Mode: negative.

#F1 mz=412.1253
59.014:19[C2H3O2-] 61.988:26 71.014:14[C3H3O2-] 89.025:14[C3H5O3-] 147.045:17[C9H7O2-] 164.072:47[C9H10NO2-] 188.072:100[C11H10NO2-] 206.082:94[C11H12NO3-] 248.093:9[C13H14NO4-] 274.072:14[C14H12NO5-]
Assignment: Composition C18H22NO10-; not identified further. Likely class: Carboxylic acids and derivatives. (p = 1.00). CE 27.5.

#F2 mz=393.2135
59.014:100[C2H3O2-] 71.014:10[C3H3O2-] 89.025:6[C3H5O3-] 101.025:9[C4H5O3-] 113.025:4[C5H5O3-] 161.046:7[C6H9O5-] 333.192:10[C16H29O7- (loss of C2H4O2)] 393.213:24[precursor]
Assignment: Composition C18H33O9-; not identified further. Likely class: Fatty Acyls. (p = 0.98). CE 27.5.
Possible structures (probability): 0.09 CC(CCCCCCCC(O)CC(=O)O)OC1OC(CO)C(O)C(O)C1O as [M-H]- (in silico); 0.04 p-Menthane-7,8-diol 8-glucoside, CC(C)(OC1OC(CO)C(O)C(O)C1O)C1CCC(CO)CC1 as [M+CH3COO]-; 0.87 none of these

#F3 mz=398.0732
61.988:100 93.035:10[C6H5O-] 133.030:5[C8H5O2-] 135.045:77[C8H7O2-] 137.025:7[C7H5O3-] 161.025:17[C9H5O3-] 179.035:69[C9H7O4-] 180.038:5 335.077:75 336.081:8
Assignment: Composition C16H16NO11-; not identified further. Likely class: Organooxygen compounds. (p = 0.96). CE 27.5.

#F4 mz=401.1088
87.009:46[C3H3O3-] 179.071:23[C10H11O3-] 191.035:18[C10H7O4-] 191.056:31[C7H11O6-] 265.072:52[C13H13O6-] 277.072:27[C14H13O6-] 295.083:60[C14H15O7-] 341.109:20 355.104:18[C16H19O9- (loss of CH2O2)] 401.109:100[precursor]
Assignment: Composition C17H21O11-; not identified further. (p = 0.98). CE 27.5.

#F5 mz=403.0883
72.993:53[C2HO3-] 85.030:18[C4H5O2-] 93.035:23[C6H5O-] 123.045:16[C7H7O2-] 137.025:48[C7H5O3-] 149.025:18[C8H5O3-] 167.035:31[C8H7O4-] 173.046:40[C7H9O5-] 191.056:100[C7H11O6-] 193.014:13[C9H5O5-]
Assignment: Likely formula C16H20O12 ([M-H]-, ion C16H19O12-). Likely class: Organooxygen compounds. (p = 0.98). CE 27.5.

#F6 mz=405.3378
67.019:3[C4H3O-] 69.035:10[C4H5O-] 155.144:6[C10H19O-] 183.176:4[C12H23O-] 195.176:8[C13H23O-] 223.171:6[C14H23O2-] 223.207:9[C15H27O-] 249.186:3[C16H25O2-] 251.202:7[C16H27O2-] 405.338:100[precursor]
Assignment: Tentative composition C26H45O3-. (p = 0.80). CE 27.5.

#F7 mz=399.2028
69.035:7[C4H5O-] 111.009:7[C5H3O3-] 167.062:8 196.171:10 209.191:16[C14H25O-] 265.181:13[C16H25O3-] 293.176:18[C17H25O4-] 321.171:100[C18H25O5- (loss of C2H6O3)] 322.174:13 353.197:7[C19H29O6- (loss of CH2O2)]
Assignment: Composition C20H31O8-; not identified further. (p = 0.99). CE 27.5.

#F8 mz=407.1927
59.014:63[C2H3O2-] 71.014:24[C3H3O2-] 73.030:10[C3H5O2-] 85.030:19[C4H5O2-] 101.025:22[C4H5O3-] 135.045:15[C8H7O2-] 191.056:53[C7H11O6-] 347.171:32[C16H27O8- (loss of C2H4O2)] 365.182:77[C16H29O9- (loss of C2H2O)] 407.192:100[precursor]
Assignment: Composition C18H31O10-; not identified further. (p = 0.99). CE 27.5.

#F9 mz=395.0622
59.014:14[C2H3O2-] 93.035:10[C6H5O-] 99.045:12[C5H7O2-] 133.030:11[C8H5O2-] 143.035:11[C6H7O4-] 177.020:62[C9H5O4-] 191.056:27 221.009:100 377.052:11[C17H13O10- (loss of H2O)] 395.062:67[precursor]
Assignment: Tentative composition C17H15O11-. (p = 0.77). CE 27.5.

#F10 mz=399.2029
69.035:5[C4H5O-] 111.009:6[C5H3O3-] 209.191:15[C14H25O-] 237.186:6[C15H25O2-] 249.186:6[C16H25O2-] 265.181:14[C16H25O3-] 293.176:19[C17H25O4-] 321.171:100[C18H25O5- (loss of C2H6O3)] 322.174:13 353.197:6[C19H29O6- (loss of CH2O2)]
Assignment: Composition C20H31O8-; not identified further. (p = 0.99). CE 27.5.

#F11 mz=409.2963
68.998:13[C3HO2-] 171.139:43[C10H19O2-] 181.160:7[C12H21O-] 185.155:15[C11H21O2-] 195.139:21[C12H19O2-] 197.155:100[C12H21O2-] 198.158:8 237.150:22[C14H21O3-] 363.291:17[C23H39O3- (loss of CH2O2)] 409.296:8[precursor]
Assignment: Composition C24H41O5-; not identified further. (p = 0.99). CE 27.5.

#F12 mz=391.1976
57.035:17[C3H5O-] 59.014:100[C2H3O2-] 71.014:7[C3H3O2-] 99.045:15[C5H7O2-] 101.025:8[C4H5O3-] 125.025:6[C6H5O3-] 151.004:9 229.051:28 271.061:8 331.176:7[C16H27O7- (loss of C2H4O2)]
Assignment: Likely formula C18H32O9 ([M-H]-, ion C18H31O9-). (p = 0.87). CE 27.5.

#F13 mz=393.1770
57.034:100[C3H5O-] 59.014:81[C2H3O2-] 71.014:14[C3H3O2-] 73.030:7[C3H5O2-] 85.030:9[C4H5O2-] 99.045:74[C5H7O2-] 101.025:34[C4H5O3-] 113.025:7[C5H5O3-] 125.025:19[C6H5O3-] 249.134:29[C11H21O6-]
Assignment: Likely formula C17H30O10 ([M-H]-, ion C17H29O10-). Likely class: Saccharolipids. (p = 0.99). CE 27.5.
Possible structures for C17H30O10 [M-H]- (probability): 0.34 CCCC(C)OC1OC(COC(=O)CC(C)(O)CC(=O)O)C(O)C(O)C1O; 0.03 CC(C)CCOC1OC(COC(=O)CC(C)(O)CC(=O)O)C(O)C(O)C1O (in silico); 0.63 none of these

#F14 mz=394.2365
78.959:100[O3P-] 394.236:27[precursor]
Assignment: Likely formula C18H38NO6P ([M-H]-, ion C18H37NO6P-). (p = 0.98). CE 27.5.

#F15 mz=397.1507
135.045:23[C8H7O2-] 163.040:98[C9H7O3-] 164.044:5 178.064:87[C10H10O3-•] 179.067:6 193.087:100[C11H13O3-] 194.091:8
Assignment: Likely formula C19H26O9 ([M-H]-, ion C19H25O9-). (p = 0.98). CE 27.5.

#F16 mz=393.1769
57.035:83[C3H5O-] 59.014:100[C2H3O2-] 71.014:17[C3H3O2-] 73.030:7[C3H5O2-] 85.030:8[C4H5O2-] 99.045:61[C5H7O2-] 101.025:32[C4H5O3-] 113.025:7[C5H5O3-] 125.025:17[C6H5O3-] 249.134:22[C11H21O6-]
Assignment: Likely formula C17H30O10 ([M-H]-, ion C17H29O10-). Likely class: Saccharolipids. (p = 0.98). CE 27.5.
Possible structures for C17H30O10 [M-H]- (probability): 0.34 CCCC(C)OC1OC(COC(=O)CC(C)(O)CC(=O)O)C(O)C(O)C1O; 0.03 CC(C)CCOC1OC(COC(=O)CC(C)(O)CC(=O)O)C(O)C(O)C1O (in silico); 0.63 none of these

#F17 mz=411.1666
59.014:100[C2H3O2-] 71.014:62[C3H3O2-] 89.025:91[C3H5O3-] 101.025:38[C4H5O3-] 113.025:30[C5H5O3-] 119.035:37[C4H7O4-] 134.038:91 151.040:13[C8H7O3-] 179.056:56[C6H11O6-] 314.101:35
Assignment: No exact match. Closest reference: Benzenepentanoic acid, beta-(hexopyranosyloxy)-, O=C(O)CC(CCc1ccccc1)OC1OC(CO)C(O)C(O)C1O ([M-H]- 355.1398), shifted by +56.0262 (+C3H4O). Ion C20H27O9-, neutral C20H28O9. The scaffold is a hypothesis. CE 27.5.

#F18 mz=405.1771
57.035:100[C3H5O-] 59.014:80[C2H3O2-] 61.988:11 71.014:18[C3H3O2-] 85.030:9[C4H5O2-] 99.045:80[C5H7O2-] 101.025:36[C4H5O3-] 125.025:21[C6H5O3-] 231.066:13 261.134:30[C12H21O6-]
Assignment: Composition C18H29O10-; not identified further. Likely class: Saccharolipids. (p = 1.00). CE 27.5.

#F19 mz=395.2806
153.129:10[C10H17O-] 169.160:7[C11H21O-] 195.176:9[C13H23O-] 307.301:89[C21H39O- (loss of C2O4)] 308.304:11 351.291:100[C22H39O3- (loss of CO2)] 352.294:16
Assignment: Likely formula C23H40O5 ([M-H]-, ion C23H39O5-). Likely class: Fatty Acyls. (p = 0.98). CE 27.5.

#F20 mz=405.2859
59.014:100[C2H3O2-] 61.988:11
Assignment: Composition C21H41O7-; not identified further. (p = 0.93). CE 27.5.

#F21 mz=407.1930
57.035:100[C3H5O-] 59.014:90[C2H3O2-] 61.988:11 71.014:16[C3H3O2-] 85.030:10[C4H5O2-] 99.045:74[C5H7O2-] 101.025:36[C4H5O3-] 125.025:23[C6H5O3-] 191.056:9[C7H11O6-] 263.150:29[C12H23O6-]
Assignment: Composition C18H31O10-; not identified further. (p = 1.00). CE 27.5.

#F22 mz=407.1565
57.035:60[C3H5O-] 59.014:51[C2H3O2-] 71.014:13[C3H3O2-] 73.029:16[C3H5O2-] 99.045:41[C5H7O2-] 101.025:23[C4H5O3-] 101.061:100[C5H9O2-] 125.025:28[C6H5O3-] 185.119:36[C10H17O3-] 191.056:23[C7H11O6-]
Assignment: Likely formula C17H28O11 ([M-H]-, ion C17H27O11-). (p = 0.94). CE 27.5.

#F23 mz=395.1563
57.035:100[C3H5O-] 59.014:90[C2H3O2-] 71.014:18[C3H3O2-] 85.030:11[C4H5O2-] 99.045:74[C5H7O2-] 101.025:33[C4H5O3-] 113.025:7[C5H5O3-] 125.025:21[C6H5O3-] 161.046:8[C6H9O5-] 251.114:27[C10H19O7-]
Assignment: Likely formula C16H28O11 ([M-H]-, ion C16H27O11-). (p = 0.99). CE 27.5.
Possible structures for C16H28O11 [M-H]- (probability): 0.12 CC(O)C(C)OC1OC(COC(=O)CC(C)(O)CC(=O)O)C(O)C(O)C1O (in silico); 0.88 none of these

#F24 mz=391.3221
67.019:4[C4H3O-] 69.035:10[C4H5O-] 155.144:5[C10H19O-] 169.160:5[C11H21O-] 195.175:9[C13H23O-] 209.191:11[C14H25O-] 223.171:7[C14H23O2-] 235.170:4[C15H23O2-] 237.186:7[C15H25O2-] 391.322:100[precursor]
Assignment: Likely formula C25H44O3 ([M-H]-, ion C25H43O3-). (p = 0.80). CE 27.5.

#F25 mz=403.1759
61.988:12 139.004:17 151.004:23 152.012:12[C7H4O4-•] 166.027:54[C8H6O4-•] 167.035:13[C8H7O4-] 181.051:68[C9H9O4-] 373.129:17[C20H21O7- (loss of C2H6)] 388.153:28[C21H24O7-•] 403.176:100[precursor]
Assignment: Composition C22H27O7-; not identified further. (p = 1.00). CE 27.5.

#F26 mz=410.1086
72.993:44[C2HO3-] 135.045:20[C8H7O2-] 147.045:29[C9H7O2-] 173.046:27[C7H9O5-] 174.056:35[C10H8NO2-] 191.056:100[C7H11O6-] 192.030:18[C9H6NO4-] 218.046:35[C11H8NO4-] 236.057:69[C11H10NO5-] 410.110:19[precursor]
Assignment: Composition C18H20NO10-; not identified further. Likely class: Organooxygen compounds. (p = 0.99). CE 27.5.

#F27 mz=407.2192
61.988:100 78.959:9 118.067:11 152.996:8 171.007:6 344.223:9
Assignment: No confident match or formula. CE 27.5.

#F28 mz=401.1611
137.025:20[C7H5O3-] 153.020:81[C7H5O4-] 163.040:44[C9H7O3-] 168.043:100[C8H8O4-•] 177.020:26[C9H5O4-] 178.064:42[C10H10O3-•] 192.043:38[C10H8O4-•] 193.087:27[C11H13O3-] 207.066:50[C11H11O4-] 401.159:24[precursor]
Assignment: Composition C22H25O7-; not identified further. (p = 1.00). CE 27.5.

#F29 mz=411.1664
59.014:50[C2H3O2-] 71.014:25[C3H3O2-] 89.025:21[C3H5O3-] 101.025:15[C4H5O3-] 113.025:9[C5H5O3-] 119.035:8[C4H7O4-] 187.077:20 202.064:33 231.103:44[C14H15O3-] 411.166:100[precursor]
Assignment: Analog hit: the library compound | CC(C)=CCc1cc(OC2OC(CO)C(O)C(O)C2O)cc(CC=C(C)C)c1C(O)C(=O)O | [M-H]- | delta -54.0470 | -C4H6. That gives C20H28O9 ([M-H]-). The formula is firmer than the structure. CE 27.5.

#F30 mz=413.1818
59.014:100[C2H3O2-] 149.097:25[C10H13O-]
Assignment: Composition C20H29O9-; not identified further. (p = 0.96). CE 27.5.

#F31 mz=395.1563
57.035:100[C3H5O-] 59.014:92[C2H3O2-] 71.014:22[C3H3O2-] 85.030:11[C4H5O2-] 99.045:80[C5H7O2-] 101.025:36[C4H5O3-] 113.025:9[C5H5O3-] 125.025:23[C6H5O3-] 161.045:8[C6H9O5-] 251.114:26[C10H19O7-]
Assignment: Likely formula C16H28O11 ([M-H]-, ion C16H27O11-). (p = 0.99). CE 27.5.
Possible structures for C16H28O11 [M-H]- (probability): 0.12 CC(O)C(C)OC1OC(COC(=O)CC(C)(O)CC(=O)O)C(O)C(O)C1O (in silico); 0.88 none of these

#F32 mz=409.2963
68.998:13[C3HO2-] 155.144:4[C10H19O-] 171.139:11[C10H19O2-] 185.155:12[C11H21O2-] 195.139:25[C12H19O2-] 197.155:100[C12H21O2-] 198.158:6 237.149:6[C14H21O3-] 381.301:7[C23H41O4- (loss of CO)] 409.294:9[precursor]
Assignment: Composition C24H41O5-; not identified further. (p = 0.99). CE 27.5.

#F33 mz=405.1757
57.035:100[C3H5O-] 59.014:76[C2H3O2-] 71.014:21[C3H3O2-] 73.030:11[C3H5O2-] 89.025:19[C3H5O3-] 99.045:73[C5H7O2-] 101.025:34[C4H5O3-] 113.025:10[C5H5O3-] 119.035:7[C4H7O4-] 125.025:21[C6H5O3-]
Assignment: Composition C18H29O10-; not identified further. Likely class: Saccharolipids. (p = 1.00). CE 27.5.

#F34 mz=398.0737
61.988:95 93.035:25[C6H5O-] 133.030:23[C8H5O2-] 135.045:25[C8H7O2-] 137.025:11[C7H5O3-] 151.004:12 161.025:100[C9H5O3-] 173.046:15[C7H9O5-] 179.035:11[C9H7O4-] 335.077:82
Assignment: Composition C16H16NO11-; not identified further. Likely class: Organooxygen compounds. (p = 0.96). CE 27.5.

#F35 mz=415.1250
59.014:5[C2H3O2-] 71.014:5[C3H3O2-] 73.030:9[C3H5O2-] 85.030:6[C4H5O2-] 108.022:70[C6H4O2-•] 109.030:55[C6H5O2-] 152.012:73[C7H4O4-•] 153.020:24[C7H5O4-] 371.098:8[C16H19O10- (loss of C2H4O)] 415.125:100[precursor]
Assignment: Likely formula C18H24O11 ([M-H]-, ion C18H23O11-). (p = 0.99). CE 27.5.

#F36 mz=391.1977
59.014:100[C2H3O2-] 71.014:17[C3H3O2-] 73.030:7[C3H5O2-] 89.025:11[C3H5O3-] 101.025:14[C4H5O3-] 113.025:7[C5H5O3-] 161.046:6[C6H9O5-] 191.056:7[C7H11O6-] 331.176:6[C16H27O7- (loss of C2H4O2)] 349.187:11[C16H29O8- (loss of C2H2O)]
Assignment: Composition C18H31O9-; not identified further. Likely class: Fatty Acyls. (p = 1.00). CE 27.5.

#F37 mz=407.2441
152.996:10 171.139:100[C10H19O2-] 177.056:23[C10H9O3-] 205.051:17[C11H9O4-] 220.074:22[C12H12O4-•] 235.098:44[C13H15O4-] 331.192:14[C20H27O4- (loss of C3H8O2)] 346.215:9 361.239:23[C22H33O4- (loss of CH2O2)] 407.245:38[precursor]
Assignment: Composition C23H35O6-; not identified further. (p = 0.90). CE 27.5.

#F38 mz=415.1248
123.009:6 124.017:19[C6H4O3-•] 125.025:65[C6H5O3-] 137.025:4[C7H5O3-] 149.996:36 168.007:65[C7H4O5-•] 169.014:5[C7H5O5-] 254.082:15 397.114:4[C18H21O10- (loss of H2O)] 415.125:100[precursor]
Assignment: Likely formula C18H24O11 ([M-H]-, ion C18H23O11-). (p = 0.98). CE 27.5.

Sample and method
Species named by the depositors: Houttuynia cordata
MS platform: Q Exactive
Data set: Reference metabolome of Houttuynia cordata, several tissues, redundant spectra removed
